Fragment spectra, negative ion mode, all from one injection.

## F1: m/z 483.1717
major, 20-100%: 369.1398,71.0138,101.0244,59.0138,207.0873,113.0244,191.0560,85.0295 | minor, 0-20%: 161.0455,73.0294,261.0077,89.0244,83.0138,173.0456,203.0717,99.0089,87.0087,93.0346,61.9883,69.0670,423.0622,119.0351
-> Tentative composition C19H31O14-. Collision energy 27.5.
Annotated peaks: 59.0138 C2H3O2-; 71.0138 C3H3O2-; 73.0294 C3H5O2-; 83.0138 C4H3O2-; 85.0295 C4H5O2-; 87.0087 C3H3O3-; 89.0244 C3H5O3-; 93.0346 C6H5O-; 99.0089 C4H3O3-; 101.0244 C4H5O3-; 113.0244 C5H5O3-; 161.0455 C6H9O5-; 173.0456 C7H9O5-; 191.0560 C7H11O6-; 203.0717 C12H11O3-; 207.0873 C8H15O6-; 369.1398 C14H25O11-

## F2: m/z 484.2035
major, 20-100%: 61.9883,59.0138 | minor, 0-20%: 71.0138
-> Formula only (level 4): ion C19H34NO13-; adduct uncertain. Collision energy 27.5.
Annotated peaks: 59.0138 C2H3O2-

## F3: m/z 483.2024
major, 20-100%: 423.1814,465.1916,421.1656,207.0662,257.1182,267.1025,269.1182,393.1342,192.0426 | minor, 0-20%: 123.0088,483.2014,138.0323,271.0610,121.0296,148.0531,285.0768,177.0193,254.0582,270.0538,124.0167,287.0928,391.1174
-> Ion formula C27H31O8-; adduct and structure open. Collision energy 27.5.
Annotated peaks: 121.0296 C7H5O2-; 138.0323 C7H6O3-•; 148.0531 C9H8O2-•; 177.0193 C9H5O4-; 192.0426 C10H8O4-•; 207.0662 C11H11O4-; 254.0582 C15H10O4-•; 257.1182 C16H17O3-; 267.1025 C17H15O3-; 269.1182 C17H17O3-; 271.0610 C15H11O5-; 285.0768 C16H13O5-; 287.0928 C16H15O5-; 393.1342 C23H21O6- loss of C4H10O2; 421.1656 C25H25O6- loss of C2H6O2; 423.1814 C25H27O6- loss of C2H4O2; 465.1916 C27H29O7- loss of H2O; 483.2014 C27H31O8- precursor

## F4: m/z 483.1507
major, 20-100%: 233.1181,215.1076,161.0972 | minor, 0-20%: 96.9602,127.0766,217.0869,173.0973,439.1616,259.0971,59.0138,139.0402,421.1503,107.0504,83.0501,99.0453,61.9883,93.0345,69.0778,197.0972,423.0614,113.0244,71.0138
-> Ion C22H27O12-, likely [M-H]- of C22H28O12; structure open. Collision energy 27.5.
Annotated peaks: 59.0138 C2H3O2-; 71.0138 C3H3O2-; 83.0501 C5H7O-; 93.0345 C6H5O-; 99.0453 C5H7O2-; 107.0504 C7H7O-; 113.0244 C5H5O3-; 127.0766 C7H11O2-; 139.0402 C7H7O3-; 161.0972 C11H13O-; 173.0973 C12H13O-; 197.0972 C14H13O-; 215.1076 C14H15O2-; 217.0869 C13H13O3-; 233.1181 C14H17O3-; 259.0971 C15H15O4-; 421.1503 C21H25O9- loss of CH2O3; 439.1616 C21H27O10- loss of CO2

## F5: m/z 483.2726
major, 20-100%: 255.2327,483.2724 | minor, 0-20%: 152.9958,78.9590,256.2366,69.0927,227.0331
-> Fragments are those of a lysophosphatidylglycerol. Mass fits LPG 16:0, C22H45O9P, as [M-H]-. Collision energy 27.5.
Annotated peaks: 78.9590 O3P-; 152.9958 C3H6O5P-; 255.2327 C16H31O2-; 483.2724 C22H44O9P- precursor

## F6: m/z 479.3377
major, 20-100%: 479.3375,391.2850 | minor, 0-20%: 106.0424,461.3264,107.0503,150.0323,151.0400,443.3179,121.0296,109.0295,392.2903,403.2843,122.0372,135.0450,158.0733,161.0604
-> Ion C28H47O6-, likely [M-H]- of C28H48O6; structure open. Collision energy 27.5.
Annotated peaks: 106.0424 C7H6O-•; 107.0503 C7H7O-; 109.0295 C6H5O2-; 121.0296 C7H5O2-; 150.0323 C8H6O3-•; 151.0400 C8H7O3-; 391.2850 C24H39O4- loss of C4H8O2; 443.3179 C28H43O4- loss of 2 H2O; 461.3264 C28H45O5- loss of H2O; 479.3375 C28H47O6- precursor

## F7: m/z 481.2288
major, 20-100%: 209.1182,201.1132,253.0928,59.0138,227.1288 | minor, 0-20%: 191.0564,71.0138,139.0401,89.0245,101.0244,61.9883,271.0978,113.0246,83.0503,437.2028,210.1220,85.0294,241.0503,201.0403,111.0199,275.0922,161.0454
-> Ion formula C21H37O12-; adduct and structure open. Collision energy 27.5.
Annotated peaks: 59.0138 C2H3O2-; 71.0138 C3H3O2-; 83.0503 C5H7O-; 89.0245 C3H5O3-; 101.0244 C4H5O3-; 113.0246 C5H5O3-; 139.0401 C7H7O3-; 191.0564 C7H11O6-; 201.1132 C10H17O4-; 209.1182 C12H17O3-; 227.1288 C12H19O4-; 253.0928 C9H17O8-; 437.2028 C19H33O11- loss of C2H4O

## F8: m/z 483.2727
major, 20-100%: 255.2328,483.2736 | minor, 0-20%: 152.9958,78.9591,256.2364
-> Lipid: LPG 16:0 (C22H45O9P, [M-H]-). Collision energy 27.5.
Annotated peaks: 78.9591 O3P-; 152.9958 C3H6O5P-; 255.2328 C16H31O2-; 483.2736 C22H44O9P- precursor

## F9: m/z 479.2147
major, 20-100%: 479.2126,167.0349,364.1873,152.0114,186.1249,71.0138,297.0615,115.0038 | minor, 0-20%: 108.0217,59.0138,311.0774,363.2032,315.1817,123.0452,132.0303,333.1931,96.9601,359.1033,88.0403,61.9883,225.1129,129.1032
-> Ion formula C22H31N4O8-; adduct and structure open. Likely class: Polypeptides. Collision energy 27.5.
Annotated peaks: 59.0138 C2H3O2-; 71.0138 C3H3O2-; 88.0403 C3H6NO2-; 108.0217 C6H4O2-•; 115.0038 C4H3O4-; 123.0452 C7H7O2-; 129.1032 C6H13N2O-; 132.0303 C4H6NO4-; 152.0114 C7H4O4-•; 167.0349 C8H7O4-; 186.1249 C8H16N3O2-; 225.1129 C12H17O4-; 297.0615 C13H13O8-; 311.0774 C14H15O8-; 364.1873 C18H26N3O5-; 479.2126 C22H31N4O8- precursor

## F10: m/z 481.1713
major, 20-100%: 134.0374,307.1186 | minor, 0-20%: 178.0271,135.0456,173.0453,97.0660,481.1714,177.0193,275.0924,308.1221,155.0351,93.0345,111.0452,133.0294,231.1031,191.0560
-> Ion C23H29O11-, likely [M-H]- of C23H30O11; structure open. Collision energy 27.5.
Annotated peaks: 97.0660 C6H9O-; 134.0374 C8H6O2-•; 135.0456 C8H7O2-; 155.0351 C7H7O4-; 173.0453 C7H9O5-; 177.0193 C9H5O4-; 178.0271 C9H6O4-•; 275.0924 C15H15O5-; 307.1186 C16H19O6-; 481.1714 C23H29O11- precursor

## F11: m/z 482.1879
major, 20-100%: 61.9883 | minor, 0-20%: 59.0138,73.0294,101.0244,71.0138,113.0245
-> The ion is best explained as C19H32NO13-. Collision energy 27.5.
Annotated peaks: 59.0138 C2H3O2-; 71.0138 C3H3O2-; 73.0294 C3H5O2-; 101.0244 C4H5O3-

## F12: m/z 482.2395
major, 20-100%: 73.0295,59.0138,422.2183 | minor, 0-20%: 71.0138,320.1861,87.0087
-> Ion formula C24H36NO9-; adduct and structure open. Collision energy 27.5.
Annotated peaks: 59.0138 C2H3O2-; 71.0138 C3H3O2-; 73.0295 C3H5O2-; 320.1861 C18H26NO4-; 422.2183 C22H32NO7- loss of C2H4O2

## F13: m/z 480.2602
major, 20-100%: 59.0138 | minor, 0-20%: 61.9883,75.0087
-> Precursor ion composition C25H38NO8-; no structure assigned. Collision energy 27.5.
Annotated peaks: 59.0138 C2H3O2-

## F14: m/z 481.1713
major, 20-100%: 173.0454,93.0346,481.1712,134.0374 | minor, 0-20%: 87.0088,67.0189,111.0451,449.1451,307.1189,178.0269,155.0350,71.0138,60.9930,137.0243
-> Ion C23H29O11-, likely [M-H]- of C23H30O11; structure open. Collision energy 27.5.
Annotated peaks: 67.0189 C4H3O-; 71.0138 C3H3O2-; 87.0088 C3H3O3-; 93.0346 C6H5O-; 111.0451 C6H7O2-; 134.0374 C8H6O2-•; 155.0350 C7H7O4-; 173.0454 C7H9O5-; 307.1189 C16H19O6-; 449.1451 C22H25O10- loss of CH4O; 481.1712 C23H29O11- precursor

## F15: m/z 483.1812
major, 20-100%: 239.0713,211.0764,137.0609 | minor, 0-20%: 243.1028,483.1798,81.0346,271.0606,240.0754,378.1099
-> Ion C30H27O6-, likely [M-H]- of C30H28O6; structure open. Collision energy 27.5.
Annotated peaks: 81.0346 C5H5O-; 137.0609 C8H9O2-; 211.0764 C14H11O2-; 239.0713 C15H11O3-; 243.1028 C15H15O3-; 271.0606 C15H11O5-; 483.1798 C30H27O6- precursor

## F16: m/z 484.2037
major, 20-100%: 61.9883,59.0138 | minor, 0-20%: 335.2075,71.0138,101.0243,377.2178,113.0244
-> Level 4: C19H34NO13-. Collision energy 27.5.
Annotated peaks: 59.0138 C2H3O2-; 71.0138 C3H3O2-; 101.0243 C4H5O3-; 335.2075 C16H31O7-; 377.2178 C18H33O8-

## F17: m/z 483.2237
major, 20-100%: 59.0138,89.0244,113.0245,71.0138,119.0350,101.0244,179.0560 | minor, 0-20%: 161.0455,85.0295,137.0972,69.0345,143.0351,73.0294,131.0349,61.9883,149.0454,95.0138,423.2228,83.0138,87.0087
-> Tentative composition C24H35O10-. Collision energy 27.5.
Annotated peaks: 59.0138 C2H3O2-; 69.0345 C4H5O-; 71.0138 C3H3O2-; 73.0294 C3H5O2-; 85.0295 C4H5O2-; 89.0244 C3H5O3-; 101.0244 C4H5O3-; 113.0245 C5H5O3-; 119.0350 C4H7O4-; 131.0349 C5H7O4-; 137.0972 C9H13O-; 143.0351 C6H7O4-; 161.0455 C6H9O5-; 179.0560 C6H11O6-

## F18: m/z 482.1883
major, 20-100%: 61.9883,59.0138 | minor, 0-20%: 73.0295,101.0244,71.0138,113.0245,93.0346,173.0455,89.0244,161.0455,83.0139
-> Formula only (level 4): ion C19H32NO13-; adduct uncertain. Collision energy 27.5.
Annotated peaks: 59.0138 C2H3O2-; 71.0138 C3H3O2-; 73.0295 C3H5O2-; 93.0346 C6H5O-; 101.0244 C4H5O3-; 113.0245 C5H5O3-; 173.0455 C7H9O5-

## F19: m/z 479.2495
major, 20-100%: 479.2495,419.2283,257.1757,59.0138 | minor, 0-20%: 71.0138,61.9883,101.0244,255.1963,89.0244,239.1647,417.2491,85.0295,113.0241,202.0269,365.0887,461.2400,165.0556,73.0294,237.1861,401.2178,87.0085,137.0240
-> Ion formula C22H39O11-; adduct and structure open. Collision energy 27.5.
Annotated peaks: 59.0138 C2H3O2-; 71.0138 C3H3O2-; 73.0294 C3H5O2-; 85.0295 C4H5O2-; 87.0085 C3H3O3-; 89.0244 C3H5O3-; 101.0244 C4H5O3-; 113.0241 C5H5O3-; 137.0240 C7H5O3-; 165.0556 C9H9O3-; 202.0269 C11H6O4-•; 237.1861 C15H25O2-; 239.1647 C14H23O3-; 255.1963 C15H27O3-; 257.1757 C14H25O4-; 401.2178 C20H33O8- loss of C2H6O3; 417.2491 C21H37O8- loss of CH2O3; 419.2283 C20H35O9- loss of C2H4O2; 461.2400 C22H37O10- loss of H2O; 479.2495 C22H39O11- precursor

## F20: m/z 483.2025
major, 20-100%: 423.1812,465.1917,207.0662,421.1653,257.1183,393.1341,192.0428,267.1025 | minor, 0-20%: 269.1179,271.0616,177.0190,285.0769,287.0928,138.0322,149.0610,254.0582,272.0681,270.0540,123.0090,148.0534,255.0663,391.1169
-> Ion formula C27H31O8-; adduct and structure open. Collision energy 27.5.
Annotated peaks: 149.0610 C9H9O2-; 177.0190 C9H5O4-; 192.0428 C10H8O4-•; 207.0662 C11H11O4-; 255.0663 C15H11O4-; 257.1183 C16H17O3-; 267.1025 C17H15O3-; 269.1179 C17H17O3-; 271.0616 C15H11O5-; 285.0769 C16H13O5-; 287.0928 C16H15O5-; 393.1341 C23H21O6- loss of C4H10O2; 421.1653 C25H25O6- loss of C2H6O2; 423.1812 C25H27O6- loss of C2H4O2; 465.1917 C27H29O7- loss of H2O

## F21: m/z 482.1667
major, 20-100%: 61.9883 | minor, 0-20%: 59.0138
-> The ion is best explained as C22H28NO11-. Collision energy 27.5.
Annotated peaks: 59.0138 C2H3O2-

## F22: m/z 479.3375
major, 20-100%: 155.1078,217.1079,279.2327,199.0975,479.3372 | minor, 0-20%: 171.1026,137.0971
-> Ion formula C28H47O6-; adduct and structure open. Likely class: Fatty Acyls. Collision energy 27.5.
Annotated peaks: 137.0971 C9H13O-; 155.1078 C9H15O2-; 171.1026 C9H15O3-; 199.0975 C10H15O4-; 217.1079 C10H17O5-; 279.2327 C18H31O2-; 479.3372 C28H47O6- precursor

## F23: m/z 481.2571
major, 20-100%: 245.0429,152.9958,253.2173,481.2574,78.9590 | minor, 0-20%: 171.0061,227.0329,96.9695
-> Fragments are those of a lysophosphatidylglycerol. Mass fits LPG 16:1, C22H43O9P, as [M-H]-. Collision energy 27.5.
Annotated peaks: 78.9590 O3P-; 96.9695 H2O4P-; 152.9958 C3H6O5P-; 171.0061 C3H8O6P-; 227.0329 C6H12O7P-; 245.0429 C6H14O8P-; 253.2173 C16H29O2-; 481.2574 C22H42O9P- precursor

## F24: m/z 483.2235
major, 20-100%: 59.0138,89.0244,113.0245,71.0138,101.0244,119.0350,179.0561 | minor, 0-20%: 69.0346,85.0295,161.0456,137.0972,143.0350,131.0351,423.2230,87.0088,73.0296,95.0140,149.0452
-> Tentative composition C24H35O10-. Collision energy 27.5.
Annotated peaks: 59.0138 C2H3O2-; 69.0346 C4H5O-; 71.0138 C3H3O2-; 85.0295 C4H5O2-; 89.0244 C3H5O3-; 101.0244 C4H5O3-; 113.0245 C5H5O3-; 119.0350 C4H7O4-; 131.0351 C5H7O4-; 137.0972 C9H13O-; 143.0350 C6H7O4-; 161.0456 C6H9O5-; 179.0561 C6H11O6-

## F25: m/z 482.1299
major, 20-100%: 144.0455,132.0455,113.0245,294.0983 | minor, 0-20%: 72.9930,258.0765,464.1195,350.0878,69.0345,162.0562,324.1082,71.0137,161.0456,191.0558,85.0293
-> Ion formula C21H24NO12-; adduct and structure open. Collision energy 27.5.
Annotated peaks: 69.0345 C4H5O-; 72.9930 C2HO3-; 113.0245 C5H5O3-; 132.0455 C8H6NO-; 144.0455 C9H6NO-; 162.0562 C9H8NO2-; 258.0765 C14H12NO4-; 294.0983 C14H16NO6-; 324.1082 C15H18NO7-; 350.0878 C16H16NO8-; 464.1195 C21H22NO11- loss of H2O

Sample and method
Source given for the study: Stemona japonica
Mass spectrometer: Q Exactive
Study: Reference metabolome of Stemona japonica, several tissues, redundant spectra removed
